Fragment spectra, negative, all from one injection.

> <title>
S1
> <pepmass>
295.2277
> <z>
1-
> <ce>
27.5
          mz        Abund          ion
      86.950           13
     111.081           48 C7H11O- (loss of C11H20O2)
     113.873           12
     127.112           21 C8H15O- (loss of C10H16O2)
     140.944           13
     165.127           15
     251.238           27 C17H31O- (loss of CO2)
     284.894           12
     295.228         1000 C18H31O3- (precursor)
Call: Ion formula C18H31O3-; adduct and structure open. Confidence 0.95.

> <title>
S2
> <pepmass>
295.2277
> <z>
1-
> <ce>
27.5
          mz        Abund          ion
      50.041           29
      53.968           28
      59.014           61    C2H3O2-
     209.155          343 C13H21O2- (loss of C5H10O)
     223.170          200 C14H23O2- (loss of C4H8O)
     226.061           38
     265.216           45
     277.217          585 C18H29O2- (loss of H2O)
     295.228         1000 C18H31O3- (precursor)
Call: Ion formula C18H31O3-; adduct and structure open. Likely class: Fatty Acyls. Confidence 1.00.

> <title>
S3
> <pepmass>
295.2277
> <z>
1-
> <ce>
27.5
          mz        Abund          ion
      59.014           14    C2H3O2-
     113.097           42 C7H13O- (loss of C11H18O2)
     195.139          243 C12H19O2- (loss of C6H12O)
     214.931            9
     277.184           14
     277.217          208 C18H29O2- (loss of H2O)
     295.228         1000 C18H31O3- (precursor)
Call: Ion formula C18H31O3-; adduct and structure open. Likely class: Fatty Acyls. Confidence 1.00.

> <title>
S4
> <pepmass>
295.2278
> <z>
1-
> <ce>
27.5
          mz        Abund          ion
      59.014           66    C2H3O2-
     113.097           14
     157.087          676 C8H13O3- (loss of C10H18)
     205.199           16
     277.217          660 C18H29O2- (loss of H2O)
     295.228         1000 C18H31O3- (precursor)
Call: Ion formula C18H31O3-; adduct and structure open. Confidence 1.00.

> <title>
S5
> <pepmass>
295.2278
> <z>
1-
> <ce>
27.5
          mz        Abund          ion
      70.015            7
     100.864            9
     125.097           45 C8H13O- (loss of C10H18O2)
     151.113           20 C10H15O- (loss of C8H16O2)
     251.237           17
     277.217           11 C18H29O2- (loss of H2O)
     295.228         1000 C18H31O3- (precursor)
Call: Ion formula C18H31O3-; adduct and structure open. Confidence 1.00.

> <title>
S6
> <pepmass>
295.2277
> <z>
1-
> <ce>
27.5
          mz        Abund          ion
      59.014           14    C2H3O2-
     113.097           24 C7H13O- (loss of C11H18O2)
     147.104           13 C7H15O3- (loss of C11H16)
     177.129           17 C12H17O- (loss of C6H14O2)
     177.989           15
     181.124           13 C11H17O2- (loss of C7H14O)
     183.103           16 C10H15O3- (loss of C8H16)
     195.139          283 C12H19O2- (loss of C6H12O)
     277.217          308 C18H29O2- (loss of H2O)
     295.228         1000 C18H31O3- (precursor)
Call: Ion formula C18H31O3-; adduct and structure open. Likely class: Fatty Acyls. Confidence 1.00.

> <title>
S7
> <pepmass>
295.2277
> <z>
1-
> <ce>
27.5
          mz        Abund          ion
      55.894           11
      85.899           12
     171.103          313 C9H15O3- (loss of C9H16)
     183.102           15
     277.217          495 C18H29O2- (loss of H2O)
     295.228         1000 C18H31O3- (precursor)
Call: Ion formula C18H31O3-; adduct and structure open. Likely class: Fatty Acyls. Confidence 1.00.

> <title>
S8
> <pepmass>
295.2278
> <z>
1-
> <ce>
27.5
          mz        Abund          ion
      59.014           13
      99.081           29 C6H11O- (loss of C12H20O2)
     113.097           24
     114.100           16
     166.960           14
     171.103          469 C9H15O3- (loss of C9H16)
     277.217          609 C18H29O2- (loss of H2O)
     295.228         1000 C18H31O3- (precursor)
Call: Ion formula C18H31O3-; adduct and structure open. Confidence 1.00.

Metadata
Source given for the study: Selaginella moellendorffii
Acquired on: Q Exactive
Title: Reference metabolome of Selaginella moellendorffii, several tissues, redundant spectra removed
